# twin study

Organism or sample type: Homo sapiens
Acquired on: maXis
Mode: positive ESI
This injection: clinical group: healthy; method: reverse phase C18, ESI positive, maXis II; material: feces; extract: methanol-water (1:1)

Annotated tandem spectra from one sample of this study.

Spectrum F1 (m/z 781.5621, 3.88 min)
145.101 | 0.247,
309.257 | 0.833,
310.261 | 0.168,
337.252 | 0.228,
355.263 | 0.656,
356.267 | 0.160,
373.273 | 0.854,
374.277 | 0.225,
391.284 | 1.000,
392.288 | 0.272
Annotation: Composition C48H77O8+; not identified further. Likely class: Steroids and steroid derivatives. (p = 1.00)

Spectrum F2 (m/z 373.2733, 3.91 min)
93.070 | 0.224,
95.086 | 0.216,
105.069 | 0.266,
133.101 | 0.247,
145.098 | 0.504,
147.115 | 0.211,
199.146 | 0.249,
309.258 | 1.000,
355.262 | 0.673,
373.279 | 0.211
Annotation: Composition C24H37O3+; not identified further. Likely class: Steroids and steroid derivatives. (p = 1.00)

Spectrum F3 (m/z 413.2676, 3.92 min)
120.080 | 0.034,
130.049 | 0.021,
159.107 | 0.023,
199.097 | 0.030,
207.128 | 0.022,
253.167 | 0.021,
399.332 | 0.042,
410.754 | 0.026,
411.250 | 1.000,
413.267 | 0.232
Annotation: Unknown.

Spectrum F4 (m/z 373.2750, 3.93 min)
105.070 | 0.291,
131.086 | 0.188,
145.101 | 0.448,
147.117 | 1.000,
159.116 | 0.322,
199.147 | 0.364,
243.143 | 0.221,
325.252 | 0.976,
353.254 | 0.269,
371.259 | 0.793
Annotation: Composition C24H37O3+; not identified further. Likely class: Steroids and steroid derivatives. (p = 1.00)

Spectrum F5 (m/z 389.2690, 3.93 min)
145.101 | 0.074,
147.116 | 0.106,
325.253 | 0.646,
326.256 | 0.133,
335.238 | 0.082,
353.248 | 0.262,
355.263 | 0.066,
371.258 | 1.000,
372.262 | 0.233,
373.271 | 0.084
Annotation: Composition C24H37O4+; not identified further. Likely class: Steroids and steroid derivatives. (p = 1.00)

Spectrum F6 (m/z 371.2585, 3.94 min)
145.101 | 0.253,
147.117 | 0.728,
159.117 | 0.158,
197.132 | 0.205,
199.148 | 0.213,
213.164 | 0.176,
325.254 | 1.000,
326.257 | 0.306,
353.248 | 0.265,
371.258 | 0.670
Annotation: Composition C24H35O3+; not identified further. Likely class: Steroids and steroid derivatives. (p = 1.00).
Chance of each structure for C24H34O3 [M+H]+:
- 0.10 CC(CCC(=O)O)C1CCC2C3C=CC4C=CCCC4(C)C3CC(=O)C12C (in silico)
- 0.04 3-Oxo-5beta-chola-8(14),11-dien-24-oic Acid, CC(CCC(=O)O)C1CCC2=C3CCC4CC(=O)CCC4(C)C3C=CC21C
- 0.86 not listed

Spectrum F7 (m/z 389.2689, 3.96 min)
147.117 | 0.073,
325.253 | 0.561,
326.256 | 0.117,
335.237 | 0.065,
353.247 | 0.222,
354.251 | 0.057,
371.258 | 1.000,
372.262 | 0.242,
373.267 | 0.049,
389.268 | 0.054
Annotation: Composition C24H37O4+; not identified further. Likely class: Steroids and steroid derivatives. (p = 1.00)

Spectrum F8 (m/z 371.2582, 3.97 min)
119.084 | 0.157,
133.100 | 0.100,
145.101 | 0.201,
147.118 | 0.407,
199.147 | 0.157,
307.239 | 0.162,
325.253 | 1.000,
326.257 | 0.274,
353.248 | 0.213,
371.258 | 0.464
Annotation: Composition C24H35O3+; not identified further. Likely class: Steroids and steroid derivatives. (p = 1.00)

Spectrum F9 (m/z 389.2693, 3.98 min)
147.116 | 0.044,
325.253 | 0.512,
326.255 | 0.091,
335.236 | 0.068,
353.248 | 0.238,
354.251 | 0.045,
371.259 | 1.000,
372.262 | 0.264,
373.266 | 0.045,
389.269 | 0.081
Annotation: Composition C24H37O4+; not identified further. Likely class: Steroids and steroid derivatives. (p = 1.00)

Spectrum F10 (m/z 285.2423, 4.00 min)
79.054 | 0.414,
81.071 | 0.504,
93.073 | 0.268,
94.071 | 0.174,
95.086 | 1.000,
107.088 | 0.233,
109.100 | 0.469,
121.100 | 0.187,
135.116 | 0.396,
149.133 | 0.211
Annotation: Composition C17H33O3+; not identified further. (p = 0.99)

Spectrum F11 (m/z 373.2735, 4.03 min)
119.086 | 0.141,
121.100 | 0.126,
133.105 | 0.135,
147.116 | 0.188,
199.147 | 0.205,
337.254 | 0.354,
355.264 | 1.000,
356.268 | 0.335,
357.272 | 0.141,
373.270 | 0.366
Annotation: Composition C24H37O3+; not identified further. Likely class: Steroids and steroid derivatives. (p = 0.99)

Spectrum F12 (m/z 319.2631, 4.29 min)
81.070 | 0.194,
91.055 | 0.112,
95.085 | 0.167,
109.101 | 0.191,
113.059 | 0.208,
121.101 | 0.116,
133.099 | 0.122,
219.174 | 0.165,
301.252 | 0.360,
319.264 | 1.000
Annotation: Composition C21H35O2+; not identified further. (p = 1.00).
Chance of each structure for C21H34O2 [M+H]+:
- 0.30 3alpha-hydroxy-5alpha-pregnan-20-one, CC(=O)C1CCC2C3CCC4CC(O)CCC4(C)C3CCC12C
- 0.07 Methasterone, CC1CC2(C)C(CCC3C2CCC2(C)C3CCC2(C)O)CC1=O
- 0.05 CCC1CCC2C3CCC4CC(=O)C(O)CC4(C)C3CCC12C
- 0.58 not listed

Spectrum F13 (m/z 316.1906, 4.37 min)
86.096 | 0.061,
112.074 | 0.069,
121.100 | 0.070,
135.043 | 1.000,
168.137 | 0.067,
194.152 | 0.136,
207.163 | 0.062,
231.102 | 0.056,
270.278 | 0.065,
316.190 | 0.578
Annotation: Composition C19H26NO3+; not identified further. (p = 0.96)

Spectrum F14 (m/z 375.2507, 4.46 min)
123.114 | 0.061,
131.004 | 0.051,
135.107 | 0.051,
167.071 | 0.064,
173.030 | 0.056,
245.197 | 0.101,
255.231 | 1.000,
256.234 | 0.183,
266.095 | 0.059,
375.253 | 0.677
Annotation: No annotation.

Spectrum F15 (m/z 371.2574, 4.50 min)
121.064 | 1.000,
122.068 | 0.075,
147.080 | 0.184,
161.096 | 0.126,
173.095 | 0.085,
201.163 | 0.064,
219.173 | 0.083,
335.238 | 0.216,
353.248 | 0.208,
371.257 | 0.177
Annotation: Composition C24H35O3+; not identified further. Likely class: Steroids and steroid derivatives. (p = 1.00)

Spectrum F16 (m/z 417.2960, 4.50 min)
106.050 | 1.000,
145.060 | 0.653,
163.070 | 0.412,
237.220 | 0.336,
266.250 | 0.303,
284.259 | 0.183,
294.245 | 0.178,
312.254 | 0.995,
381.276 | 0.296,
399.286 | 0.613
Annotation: Likely formula C21H40N2O6 ([M+H]+, ion C21H41N2O6+). Likely class: Carboxylic acids and derivatives. (p = 0.96).
Chance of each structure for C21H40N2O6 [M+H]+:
- 0.20 CCCCCCCCCCCCCC(O)CC(=O)NCC(=O)NC(CO)C(=O)O (in silico)
- 0.04 CC(C)CCCCCCCCCCC(O)CC(=O)NCC(=O)NC(CO)C(=O)O (in silico)
- 0.76 not listed

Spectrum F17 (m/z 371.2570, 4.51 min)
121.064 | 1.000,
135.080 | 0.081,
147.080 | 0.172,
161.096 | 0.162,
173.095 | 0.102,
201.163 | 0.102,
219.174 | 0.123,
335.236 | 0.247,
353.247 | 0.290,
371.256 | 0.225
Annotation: Composition C24H35O3+; not identified further. Likely class: Steroids and steroid derivatives. (p = 1.00)

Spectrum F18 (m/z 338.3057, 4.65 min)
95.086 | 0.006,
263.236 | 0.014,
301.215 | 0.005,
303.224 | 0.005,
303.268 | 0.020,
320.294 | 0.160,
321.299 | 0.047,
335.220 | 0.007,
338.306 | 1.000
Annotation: Composition C21H40NO2+; not identified further. (p = 1.00)

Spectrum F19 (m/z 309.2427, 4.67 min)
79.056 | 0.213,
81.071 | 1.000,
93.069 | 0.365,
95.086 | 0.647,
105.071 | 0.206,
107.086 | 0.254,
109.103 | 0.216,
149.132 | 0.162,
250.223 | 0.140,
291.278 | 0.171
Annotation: Composition C19H33O3+; not identified further. (p = 0.97)

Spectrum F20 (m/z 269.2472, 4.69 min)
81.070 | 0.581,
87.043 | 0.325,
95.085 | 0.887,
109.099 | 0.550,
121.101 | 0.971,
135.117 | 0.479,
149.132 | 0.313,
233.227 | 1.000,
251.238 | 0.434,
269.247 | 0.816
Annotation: Composition C17H33O2+; not identified further. (p = 1.00)
